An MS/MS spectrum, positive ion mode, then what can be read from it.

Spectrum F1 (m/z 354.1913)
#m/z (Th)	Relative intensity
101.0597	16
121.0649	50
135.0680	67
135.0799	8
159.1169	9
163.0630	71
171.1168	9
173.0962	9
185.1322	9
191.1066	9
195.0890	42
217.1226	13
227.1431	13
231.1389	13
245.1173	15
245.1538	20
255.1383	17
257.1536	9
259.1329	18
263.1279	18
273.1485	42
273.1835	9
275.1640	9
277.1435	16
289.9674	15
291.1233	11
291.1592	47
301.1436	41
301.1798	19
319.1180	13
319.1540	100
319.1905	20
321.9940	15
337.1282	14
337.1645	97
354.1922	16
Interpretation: Composition C18H28NO6+; not identified further. Estimated probability 1.00. It comes off at 6.2 min.
Annotated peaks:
  101.0597 C5H9O2+
  121.0649 C8H9O+
  135.0799 C9H11O+
  159.1169 C12H15+
  163.0630 C9H9NO2+•
  171.1168 C13H15+
  173.0962 C12H13O+
  185.1322 C14H17+
  191.1066 C12H15O2+
  195.0890 C10H13NO3+•
  217.1226 C14H17O2+
  227.1431 C16H19O+
  231.1389 C15H19O2+
  245.1173 C15H17O3+
  245.1538 C16H21O2+
  255.1383 C17H19O2+ (loss of CH9NO4)
  257.1536 C17H21O2+ (loss of CH7NO4)
  259.1329 C16H19O3+ (loss of C2H9NO3)
  263.1279 C15H19O4+ (loss of C3H9NO2)
  273.1485 C17H21O3+ (loss of CH7NO3)
  275.1640 C17H23O3+ (loss of CH5NO3)
  277.1435 C16H21O4+ (loss of C2H7NO2)
  291.1233 C16H19O5+ (loss of C2H9NO)
  291.1592 C17H23O4+ (loss of CH5NO2)
  301.1436 C18H21O4+ (loss of 2 H2O + NH3)
  319.1540 C18H23O5+ (loss of H2O + NH3)
  337.1645 C18H25O6+ (loss of NH3)
  354.1922 precursor

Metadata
Source given for the study: Ocean Environmental Samples
Acquired on: Q Exactive
Method: Q Exactive LC-MS
Title: 220420 PlumesBlooms EnvMetabOrbi
Tags: Ocean
